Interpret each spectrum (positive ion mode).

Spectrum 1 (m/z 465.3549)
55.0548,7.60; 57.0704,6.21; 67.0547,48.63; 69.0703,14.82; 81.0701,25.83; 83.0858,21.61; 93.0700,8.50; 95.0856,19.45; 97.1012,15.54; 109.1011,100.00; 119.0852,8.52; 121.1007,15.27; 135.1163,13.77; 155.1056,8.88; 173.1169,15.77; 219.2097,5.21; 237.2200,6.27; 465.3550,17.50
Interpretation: Level 4: C28H49O5+. RT 24.0 min.
Assigned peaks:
- 465.3550 C28H49O5+ (precursor)
- 219.2097 C16H27+
- 173.1169 C9H17O3+
- 155.1056 C9H15O2+
- 135.1163 C10H15+
- 121.1007 C9H13+
- 119.0852 C9H11+
- 109.1011 C8H13+
- 97.1012 C7H13+
- 95.0856 C7H11+
- 93.0700 C7H9+
- 83.0858 C6H11+
- 81.0701 C6H9+
- 69.0703 C5H9+
- 67.0547 C5H7+
- 57.0704 C4H9+
- 55.0548 C4H7+

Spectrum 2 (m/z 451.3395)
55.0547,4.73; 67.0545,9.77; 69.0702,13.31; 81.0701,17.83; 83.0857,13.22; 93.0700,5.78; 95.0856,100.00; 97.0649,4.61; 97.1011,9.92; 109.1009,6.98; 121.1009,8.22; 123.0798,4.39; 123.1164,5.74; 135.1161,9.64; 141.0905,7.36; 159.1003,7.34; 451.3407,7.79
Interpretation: Ion formula C27H47O5+; adduct and structure open. May be an in-source fragment. (p = 0.96). RT 23.9 min.
Assigned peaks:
- 451.3407 C27H47O5+ (precursor)
- 141.0905 C8H13O2+
- 135.1161 C10H15+
- 123.1164 C9H15+
- 123.0798 C8H11O+
- 121.1009 C9H13+
- 109.1009 C8H13+
- 97.1011 C7H13+
- 97.0649 C6H9O+
- 95.0856 C7H11+
- 93.0700 C7H9+
- 83.0857 C6H11+
- 81.0701 C6H9+
- 69.0702 C5H9+
- 67.0545 C5H7+
- 55.0547 C4H7+

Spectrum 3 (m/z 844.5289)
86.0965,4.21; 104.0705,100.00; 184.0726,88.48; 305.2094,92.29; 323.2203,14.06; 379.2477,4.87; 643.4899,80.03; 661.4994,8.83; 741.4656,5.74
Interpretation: No confident match or formula. RT 23.9 min.

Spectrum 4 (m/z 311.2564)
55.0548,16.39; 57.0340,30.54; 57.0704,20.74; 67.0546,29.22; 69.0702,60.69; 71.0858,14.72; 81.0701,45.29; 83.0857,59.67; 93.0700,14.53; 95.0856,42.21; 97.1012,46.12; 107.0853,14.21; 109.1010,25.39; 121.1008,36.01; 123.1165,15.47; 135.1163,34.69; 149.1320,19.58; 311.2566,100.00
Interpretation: Ion formula C19H35O3+; adduct and structure open. (p = 1.00). RT 23.9 min.
Assigned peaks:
- 311.2566 C19H35O3+ (precursor)
- 149.1320 C11H17+ loss of C8H18O3
- 135.1163 C10H15+ loss of C9H20O3
- 123.1165 C9H15+ loss of C10H20O3
- 121.1008 C9H13+ loss of C10H22O3
- 109.1010 C8H13+
- 107.0853 C8H11+
- 97.1012 C7H13+
- 95.0856 C7H11+
- 93.0700 C7H9+
- 83.0857 C6H11+
- 81.0701 C6H9+
- 71.0858 C5H11+
- 69.0702 C5H9+
- 67.0546 C5H7+
- 57.0704 C4H9+
- 57.0340 C3H5O+
- 55.0548 C4H7+

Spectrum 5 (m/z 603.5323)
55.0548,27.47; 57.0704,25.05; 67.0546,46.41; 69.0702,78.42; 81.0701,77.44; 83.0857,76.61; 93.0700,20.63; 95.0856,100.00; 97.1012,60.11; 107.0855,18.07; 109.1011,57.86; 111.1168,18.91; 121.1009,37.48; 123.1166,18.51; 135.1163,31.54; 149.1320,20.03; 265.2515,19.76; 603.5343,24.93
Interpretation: Ion formula C39H71O4+; adduct and structure open. (p = 1.00). RT 23.9 min.
Assigned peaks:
- 603.5343 C39H71O4+ (precursor)
- 265.2515 C18H33O+
- 149.1320 C11H17+
- 135.1163 C10H15+
- 123.1166 C9H15+
- 121.1009 C9H13+
- 111.1168 C8H15+
- 109.1011 C8H13+
- 107.0855 C8H11+
- 97.1012 C7H13+
- 95.0856 C7H11+
- 93.0700 C7H9+
- 83.0857 C6H11+
- 81.0701 C6H9+
- 69.0702 C5H9+
- 67.0546 C5H7+
- 57.0704 C4H9+
- 55.0548 C4H7+

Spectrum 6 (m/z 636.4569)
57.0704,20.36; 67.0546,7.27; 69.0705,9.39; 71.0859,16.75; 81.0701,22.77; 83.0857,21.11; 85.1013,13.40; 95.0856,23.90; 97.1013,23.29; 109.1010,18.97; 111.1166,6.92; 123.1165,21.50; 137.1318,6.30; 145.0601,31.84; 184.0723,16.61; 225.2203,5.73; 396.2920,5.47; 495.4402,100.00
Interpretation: Ion formula C33H67NO8P+; adduct and structure open. Class: Glycerophospholipids. (p = 1.00). RT 23.9 min.
Assigned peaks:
- 495.4402 C31H59O4+ loss of C2H8NO4P
- 225.2203 C15H29O+
- 184.0723 C5H15NO4P+
- 137.1318 C10H17+
- 123.1165 C9H15+
- 111.1166 C8H15+
- 109.1010 C8H13+
- 97.1013 C7H13+
- 95.0856 C7H11+
- 85.1013 C6H13+
- 83.0857 C6H11+
- 81.0701 C6H9+
- 71.0859 C5H11+
- 69.0705 C5H9+
- 67.0546 C5H7+
- 57.0704 C4H9+

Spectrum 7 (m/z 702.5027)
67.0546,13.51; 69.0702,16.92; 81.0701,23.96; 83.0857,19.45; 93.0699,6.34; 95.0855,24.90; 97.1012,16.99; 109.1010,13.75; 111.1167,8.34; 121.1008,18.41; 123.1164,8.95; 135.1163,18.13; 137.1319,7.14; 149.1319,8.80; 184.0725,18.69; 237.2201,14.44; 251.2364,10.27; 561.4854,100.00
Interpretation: Ion formula C38H73NO8P+; adduct and structure open. Class: Glycerophospholipids. (p = 1.00). RT 23.8 min.
Assigned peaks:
- 561.4854 C36H65O4+ loss of C2H8NO4P
- 251.2364 C17H31O+
- 237.2201 C16H29O+
- 184.0725 C5H15NO4P+
- 149.1319 C11H17+
- 137.1319 C10H17+
- 135.1163 C10H15+
- 123.1164 C9H15+
- 121.1008 C9H13+
- 111.1167 C8H15+
- 109.1010 C8H13+
- 97.1012 C7H13+
- 95.0855 C7H11+
- 93.0699 C7H9+
- 83.0857 C6H11+
- 81.0701 C6H9+
- 69.0702 C5H9+
- 67.0546 C5H7+

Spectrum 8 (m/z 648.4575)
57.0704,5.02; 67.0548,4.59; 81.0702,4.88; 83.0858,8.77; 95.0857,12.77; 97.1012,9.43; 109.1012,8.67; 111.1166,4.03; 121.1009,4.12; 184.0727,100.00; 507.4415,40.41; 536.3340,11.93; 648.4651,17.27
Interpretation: Ion formula C34H67NO8P+; adduct and structure open. (p = 1.00). RT 24.0 min.
Assigned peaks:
- 648.4651 C34H67NO8P+ (precursor)
- 536.3340 C26H51NO8P+ loss of C8H16
- 507.4415 C32H59O4+ loss of C2H8NO4P
- 184.0727 C5H15NO4P+
- 121.1009 C9H13+
- 111.1166 C8H15+
- 109.1012 C8H13+
- 97.1012 C7H13+
- 95.0857 C7H11+
- 83.0858 C6H11+
- 81.0702 C6H9+
- 67.0548 C5H7+
- 57.0704 C4H9+

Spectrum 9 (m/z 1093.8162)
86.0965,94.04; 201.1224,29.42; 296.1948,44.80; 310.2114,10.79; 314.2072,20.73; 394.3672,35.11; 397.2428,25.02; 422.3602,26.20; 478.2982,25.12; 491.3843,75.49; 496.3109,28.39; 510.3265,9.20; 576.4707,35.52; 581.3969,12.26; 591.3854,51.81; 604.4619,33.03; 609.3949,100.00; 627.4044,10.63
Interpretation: No confident match or formula. RT 23.9 min.

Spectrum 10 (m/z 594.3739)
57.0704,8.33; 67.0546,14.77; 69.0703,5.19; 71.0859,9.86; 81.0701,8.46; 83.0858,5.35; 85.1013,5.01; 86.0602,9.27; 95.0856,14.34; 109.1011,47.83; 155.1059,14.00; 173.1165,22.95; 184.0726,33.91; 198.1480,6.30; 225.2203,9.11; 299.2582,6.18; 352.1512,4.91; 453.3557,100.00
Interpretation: Ion formula C29H57NO9P+; adduct and structure open. Class: Glycerophospholipids. (p = 0.99). RT 23.9 min.
Assigned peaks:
- 453.3557 C27H49O5+ loss of C2H8NO4P
- 352.1512 C14H27NO7P+
- 299.2582 C18H35O3+
- 225.2203 C15H29O+
- 198.1480 C11H20NO2+
- 184.0726 C5H15NO4P+
- 173.1165 C9H17O3+
- 155.1059 C9H15O2+
- 109.1011 C8H13+
- 95.0856 C7H11+
- 86.0602 C4H8NO+
- 85.1013 C6H13+
- 83.0858 C6H11+
- 81.0701 C6H9+
- 71.0859 C5H11+
- 69.0703 C5H9+
- 67.0546 C5H7+
- 57.0704 C4H9+

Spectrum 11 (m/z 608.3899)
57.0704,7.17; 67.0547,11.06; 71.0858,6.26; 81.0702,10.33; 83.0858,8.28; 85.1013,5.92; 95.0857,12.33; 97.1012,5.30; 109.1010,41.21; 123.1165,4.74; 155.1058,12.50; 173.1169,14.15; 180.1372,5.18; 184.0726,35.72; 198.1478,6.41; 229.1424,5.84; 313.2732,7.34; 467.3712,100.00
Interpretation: Ion formula C30H59NO9P+; adduct and structure open. (p = 0.99). RT 23.9 min.
Assigned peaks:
- 467.3712 C28H51O5+ loss of C2H8NO4P
- 313.2732 C19H37O3+
- 229.1424 C12H21O4+
- 198.1478 C11H20NO2+
- 184.0726 C5H15NO4P+
- 180.1372 C11H18NO+
- 173.1169 C9H17O3+
- 155.1058 C9H15O2+
- 123.1165 C9H15+
- 109.1010 C8H13+
- 97.1012 C7H13+
- 95.0857 C7H11+
- 85.1013 C6H13+
- 83.0858 C6H11+
- 81.0702 C6H9+
- 71.0858 C5H11+
- 67.0547 C5H7+
- 57.0704 C4H9+

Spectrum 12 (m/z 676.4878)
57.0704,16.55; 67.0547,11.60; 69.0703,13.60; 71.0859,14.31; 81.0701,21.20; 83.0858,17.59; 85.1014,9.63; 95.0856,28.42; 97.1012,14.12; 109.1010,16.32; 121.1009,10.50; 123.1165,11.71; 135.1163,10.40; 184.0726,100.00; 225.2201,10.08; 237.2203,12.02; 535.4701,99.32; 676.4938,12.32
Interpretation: Ion formula C36H71NO8P+; adduct and structure open. (p = 1.00). RT 23.9 min.
Assigned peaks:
- 676.4938 C36H71NO8P+ (precursor)
- 535.4701 C34H63O4+ loss of C2H8NO4P
- 237.2203 C16H29O+
- 225.2201 C15H29O+
- 184.0726 C5H15NO4P+
- 135.1163 C10H15+
- 123.1165 C9H15+
- 121.1009 C9H13+
- 109.1010 C8H13+
- 97.1012 C7H13+
- 95.0856 C7H11+
- 85.1014 C6H13+
- 83.0858 C6H11+
- 81.0701 C6H9+
- 71.0859 C5H11+
- 69.0703 C5H9+
- 67.0547 C5H7+
- 57.0704 C4H9+

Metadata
Species: Polaribacter dokdonensis
Instrument: Q Exactive Plus
Preparation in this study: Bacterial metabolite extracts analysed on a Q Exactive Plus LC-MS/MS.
Material: bacterial metabolite extract
Setting: Wadden Sea isolate
Title: microbeMASST submission MPI Bremen
